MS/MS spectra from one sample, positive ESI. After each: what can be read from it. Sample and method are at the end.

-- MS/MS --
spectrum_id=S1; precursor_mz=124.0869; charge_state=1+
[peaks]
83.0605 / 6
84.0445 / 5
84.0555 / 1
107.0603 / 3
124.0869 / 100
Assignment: The ion is C6H10N3+. Estimated probability 1.00. It comes off at 9.4 min.
Fragment ions: 124.0869: C6H10N3+ (precursor) | 107.0603: C6H7N2+ (loss of NH3) | 84.0555: C3H6N3+ (loss of C3H4) | 83.0605: C4H7N2+ (loss of C2H3N)

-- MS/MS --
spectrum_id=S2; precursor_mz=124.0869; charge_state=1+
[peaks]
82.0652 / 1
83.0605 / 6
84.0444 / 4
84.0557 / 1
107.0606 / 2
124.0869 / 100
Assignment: The ion is C6H10N3+. Likely class: Diazines. Estimated probability 1.00. It comes off at 9.5 min.
Fragment ions: 124.0869: C6H10N3+ (precursor) | 107.0606: C6H7N2+ (loss of NH3) | 84.0557: C3H6N3+ (loss of C3H4) | 83.0605: C4H7N2+ (loss of C2H3N) | 82.0652: C5H8N+ (loss of CH2N2)

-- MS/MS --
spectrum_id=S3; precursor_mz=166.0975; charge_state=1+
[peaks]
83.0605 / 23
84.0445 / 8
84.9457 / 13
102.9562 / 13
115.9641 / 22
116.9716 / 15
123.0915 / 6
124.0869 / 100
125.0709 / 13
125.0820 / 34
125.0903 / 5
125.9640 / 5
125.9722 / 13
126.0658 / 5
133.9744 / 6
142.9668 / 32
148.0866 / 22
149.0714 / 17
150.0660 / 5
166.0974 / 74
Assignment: Ion C8H12N3O+, likely [M+H]+ of C8H11N3O; structure open. Estimated probability 0.95. It comes off at 9.2 min.
Fragment ions: 166.0974: C8H12N3O+ (precursor) | 150.0660: C7H8N3O+ (loss of CH4) | 149.0714: C8H9N2O+ (loss of NH3) | 148.0866: C8H10N3+ (loss of H2O) | 126.0658: C5H8N3O+ (loss of C3H4) | 125.0709: C6H9N2O+ (loss of C2H3N) | 124.0869: C6H10N3+ (loss of C2H2O) | 123.0915: C7H11N2+ (loss of HNCO) | 84.0445: C4H6NO+ (loss of C4H6N2) | 83.0605: C4H7N2+ (loss of C4H5NO)

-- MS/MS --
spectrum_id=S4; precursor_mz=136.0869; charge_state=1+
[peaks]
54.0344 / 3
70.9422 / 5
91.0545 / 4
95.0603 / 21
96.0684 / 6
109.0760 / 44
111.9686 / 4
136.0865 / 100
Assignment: The ion is C7H10N3+. Estimated probability 1.00. It comes off at 8.2 min.
Fragment ions: 136.0865: C7H10N3+ (precursor) | 109.0760: C6H9N2+ (loss of HCN) | 95.0603: C5H7N2+ (loss of C2H3N) | 54.0344: C3H4N+ (loss of C4H6N2)

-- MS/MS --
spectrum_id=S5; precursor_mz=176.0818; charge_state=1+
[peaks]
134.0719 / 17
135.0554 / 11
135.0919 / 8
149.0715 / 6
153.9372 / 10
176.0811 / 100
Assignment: The ion is C9H10N3O+. Estimated probability 0.93. It comes off at 9.4 min.
Fragment ions: 176.0811: C9H10N3O+ (precursor) | 149.0715: C8H9N2O+ (loss of HCN) | 135.0554: C7H7N2O+ (loss of C2H3N) | 134.0719: C7H8N3+ (loss of C2H2O)

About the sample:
Source: Rattus
Acquired on: Q Exactive
Preparation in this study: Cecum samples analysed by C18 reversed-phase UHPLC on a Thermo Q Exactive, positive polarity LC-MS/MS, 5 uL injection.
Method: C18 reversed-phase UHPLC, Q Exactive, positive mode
Material: cecum
Title: SEED - Rat Cecum
